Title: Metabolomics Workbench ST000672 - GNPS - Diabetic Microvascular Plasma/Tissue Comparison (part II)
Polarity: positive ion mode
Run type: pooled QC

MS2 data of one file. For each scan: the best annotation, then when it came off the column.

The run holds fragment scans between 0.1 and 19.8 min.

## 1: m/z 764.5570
(124.9999, 1)
(184.0735, 28) (C5H15NO4P+)
(623.5006, 11)
(762.1154, 1)
(764.5558, 100) (precursor)
Annotation: Lipid: PC O-36:6 (C44H78NO7P, [M+H]+). Only the total of carbons and double bonds is known. Eluted at 5.78 min.

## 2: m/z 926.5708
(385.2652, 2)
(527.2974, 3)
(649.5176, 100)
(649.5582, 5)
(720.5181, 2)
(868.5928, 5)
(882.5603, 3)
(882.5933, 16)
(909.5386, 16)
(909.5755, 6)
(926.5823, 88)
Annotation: Fragments are those of a phosphatidylinositol. Mass fits PI 40:7, C49H81O13P, as [M+NH4]+. Only the total of carbons and double bonds is known. Eluted at 5.16 min.

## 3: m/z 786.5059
(184.0730, 3)
(601.5170, 15) (C39H69O4+ (C6H4NO4P lost))
(645.4878, 100) (C43H65O4+ (C2H8NO4P lost))
(786.5098, 95) (precursor)
Annotation: Level 3: PE 40:9 | C45H72NO8P | [M+H]+. Sum composition; the individual chains are not resolved. Eluted at 5.49 min.

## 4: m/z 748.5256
(133.1007, 1)
(184.0730, 11) (C5H15NO4P+)
(185.0782, 1)
(203.1793, 1) (C15H23+)
(269.2271, 2) (C20H29+)
(290.2872, 1)
(359.2552, 4)
(361.2726, 23) (C23H37O3+)
(362.2459, 1)
(363.2484, 1)
(364.2635, 2)
(384.2646, 1)
(385.2729, 3)
(387.2924, 2)
(388.2608, 15) (C20H39NO4P+)
(390.2729, 2)
(462.3051, 1)
(484.2852, 2) (C25H43NO6P+)
(599.5115, 1)
(607.5056, 19)
(730.5167, 1) (C43H73NO6P+ (H2O lost))
(748.5262, 100) (precursor)
Annotation: The ion is C43H75NO7P+. Eluted at 6.25 min.

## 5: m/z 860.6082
(250.2519, 3)
(262.2531, 34) (C18H32N+)
(280.2651, 4)
(488.4865, 4)
(500.4811, 20) (C34H62NO+)
(502.4933, 3)
(518.4924, 80) (C34H64NO2+)
(536.5023, 14) (C34H66NO3+)
(680.5439, 47)
(698.5528, 20) (C40H76NO8+ (C6H10O5 lost))
(802.5424, 6)
(842.5971, 100) (C46H84NO12+ (H2O lost))
(860.6083, 89) (precursor)
Annotation: The ion is C46H86NO13+. Likely class: Sphingolipids. Eluted at 5.24 min.

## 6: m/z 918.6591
(59.0638, 3)
(184.0727, 3) (C7H10N3O3+)
(262.2600, 5)
(518.4846, 5) (C33H62N2O2+•)
(518.5045, 1) (C33H64N3O+)
(649.5260, 2) (C36H73O9+)
(680.5471, 6)
(698.5823, 1)
(723.5533, 4)
(831.5399, 3)
(842.5843, 6) (C45H82N2O12+•)
(842.6052, 13) (C46H84NO12+ (C2H8N2O lost))
(858.5134, 4)
(860.6333, 4) (C46H88N2O12+•)
(918.6670, 100) (precursor)
Annotation: The ion is C48H92N3O13+. Another ion of the same compound would help confirm this. Eluted at 5.25 min.

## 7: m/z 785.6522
(86.0982, 3)
(125.0007, 9) (C2H6O4P+)
(184.0737, 100) (C5H15NO4P+)
(185.0762, 39)
(523.3567, 2)
(783.0823, 13)
Annotation: Fragments are those of a sphingomyelin. Mass fits SM 40:2;O2, C45H89N2O6P, as [M+H]+. Sum composition; the individual chains are not resolved. Eluted at 6.47 min.

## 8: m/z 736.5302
(86.0983, 2)
(125.0006, 7) (C2H6O4P+)
(184.0737, 100) (C5H15NO4P+)
(185.0765, 52)
(186.0782, 27)
(734.2259, 9)
Annotation: Level 3: PC O-34:6 | C42H74NO7P | [M+H]+. Eluted at 6.64 min.

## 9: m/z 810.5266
(184.0737, 3)
(339.2890, 7) (C21H39O3+)
(625.5181, 100)
(669.4862, 16) (C38H70O7P+ (C6H7NO3 lost))
(792.5798, 3)
(810.5266, 97) (precursor)
Annotation: Level 3: PS 38:5 | C44H76NO10P | [M+H]+. Only the total of carbons and double bonds is known. Eluted at 5.32 min.

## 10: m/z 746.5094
(119.0840, 1)
(159.1020, 1)
(184.0731, 7) (C5H15NO4P+)
(185.0737, 2)
(186.0783, 1)
(264.2729, 2)
(277.2515, 1) (C19H33O+)
(311.2359, 1)
(359.2560, 1)
(362.2461, 10)
(364.2527, 3)
(364.2680, 1)
(383.2569, 11)
(385.2724, 21)
(386.2443, 1)
(388.2744, 1)
(506.2601, 1)
(508.2814, 2) (C27H43NO6P+)
(605.4861, 6)
(605.5164, 2)
(728.4929, 2)
(746.5179, 100) (precursor)
Annotation: The ion is C43H73NO7P+. Eluted at 6.12 min.

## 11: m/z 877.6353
(184.0748, 14) (C12H10NO+)
(185.0753, 2)
(262.2540, 17) (C18H32N+)
(500.4828, 10) (C34H62NO+)
(518.4904, 64) (C34H64NO2+)
(536.5048, 14) (C34H66NO3+)
(600.4999, 3)
(649.5172, 3)
(680.5462, 36) (C40H74NO7+ (C6H15NO6 lost))
(698.5509, 16) (C44H74O6+•)
(842.5969, 94) (C46H84NO12+ (H2O + NH3 lost))
(860.6068, 100) (C46H86NO13+ (NH3 lost))
Annotation: Likely formula C46H85NO13 ([M+NH4]+, ion C46H89N2O13+). Eluted at 5.24 min.

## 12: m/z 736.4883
(184.0751, 6) (C12H10NO+)
(551.5026, 18) (C35H67O4+ (C6H4NO4P lost))
(556.5138, 4)
(574.5308, 4)
(595.4719, 96) (C39H63O4+ (C2H8NO4P lost))
(736.4943, 100) (precursor)
Annotation: The ion is C41H71NO8P+. Likely class: Glycerophospholipids. Eluted at 5.61 min.

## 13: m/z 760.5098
(184.0728, 10)
(575.5037, 100) (C37H67O4+ (C3H8NO6P lost))
(619.4711, 14) (C34H68O7P+ (C6H7NO3 lost))
(702.5637, 10)
(760.5121, 72) (precursor)
Annotation: phosphatidylserine; PS 34:2; C40H74NO10P; [M+H]+. Sum composition; the individual chains are not resolved. Eluted at 5.22 min.

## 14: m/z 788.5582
(184.0732, 20) (C5H15NO4P+)
(603.5304, 2)
(647.5013, 27)
(730.5357, 12)
(786.0383, 1)
(788.5526, 100) (precursor)
Annotation: Level 3: PC O-38:8 | C46H78NO7P | [M+H]+. Sum composition; the individual chains are not resolved. Eluted at 5.67 min.

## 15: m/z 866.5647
(124.9985, 1)
(184.0731, 16) (C5H15NO4P+)
(265.2698, 1)
(367.3155, 2)
(385.2727, 2)
(649.5192, 6)
(649.5456, 1)
(683.4780, 1)
(684.5504, 1)
(779.5370, 2) (C48H76O6P+ (C3H5NO2 lost))
(804.5642, 2)
(806.5344, 1)
(806.5792, 1)
(807.5320, 1) (C49H76O7P+ (C2H5NO lost))
(807.5576, 1)
(808.5822, 20)
(831.5454, 1)
(848.5716, 1)
(848.6052, 1)
(848.6271, 2)
(849.5682, 1)
(866.5668, 100) (precursor)
Annotation: Level 4: C51H81NO8P+. Eluted at 5.63 min.

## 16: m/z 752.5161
(184.0740, 28) (C5H15NO4P+)
(325.2785, 3)
(327.2899, 6) (C20H39O3+)
(579.5335, 3)
(580.5369, 25)
(611.5043, 100) (C40H67O4+ (C2H8NO4P lost))
Annotation: The ion is C42H75NO8P+. Eluted at 6.22 min.

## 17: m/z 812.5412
(184.0737, 4)
(197.0818, 2)
(313.2683, 2)
(339.2889, 2) (C21H39O3+)
(341.2943, 1)
(341.3143, 1)
(599.5021, 2)
(600.5282, 1)
(623.4985, 54)
(625.5215, 1)
(625.5461, 1)
(626.5202, 5)
(627.5258, 33)
(671.4859, 4)
(753.5338, 1)
(754.5370, 4) (C42H77NO8P+ (C2H2O2 lost))
(794.5788, 2)
(795.5241, 8)
(812.5354, 100) (precursor)
Annotation: Fragments are those of a phosphatidylglycerol (or its isomer BMP). Mass fits PG 38:6, C44H75O10P, as [M+NH4]+. Eluted at 5.23 min.

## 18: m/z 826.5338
(184.0733, 6)
(513.2357, 1) (C27H39NaO6P+)
(621.4812, 1)
(627.5269, 1)
(643.4649, 13)
(767.4591, 12) (C43H69NaO8P+ (C3H9N lost))
(768.5508, 1)
(780.5452, 1)
(781.5654, 1)
(804.5510, 1)
(805.5505, 1)
(808.5829, 2)
(823.8860, 1)
(826.5382, 100) (precursor)
Annotation: Likely formula C46H78NO8P ([M+Na]+, ion C46H78NNaO8P+). Eluted at 5.71 min.

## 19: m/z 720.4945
(135.1168, 1)
(184.0728, 6) (C5H15NO4P+)
(185.0759, 2)
(205.0864, 1)
(238.2576, 1)
(251.2332, 2)
(313.1407, 2) (C12H26O7P+)
(336.2275, 11)
(357.2432, 3) (C23H33O3+)
(359.2578, 3) (C23H35O3+)
(361.2746, 2) (C23H37O3+)
(362.2374, 1)
(385.2724, 29)
(385.3040, 1)
(579.4707, 6)
(579.4959, 3)
(597.5063, 2)
(720.4942, 100) (precursor)
Annotation: The ion is C41H71NO7P+. Eluted at 5.94 min.

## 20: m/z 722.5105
(131.0866, 1)
(184.0729, 4) (C5H15NO4P+)
(185.0768, 1)
(201.1643, 2)
(266.2838, 4) (C18H36N+)
(279.2686, 3) (C19H35O+)
(328.2632, 1)
(359.2595, 56) (C23H35O3+)
(364.2624, 34)
(438.2986, 2)
(482.2666, 5) (C25H41NO6P+)
(581.4930, 20) (C39H65O3+ (C2H8NO4P lost))
(704.5015, 3) (C41H71NO6P+ (H2O lost))
(722.5145, 100) (precursor)
Annotation: The ion is C41H73NO7P+. Eluted at 6.28 min.
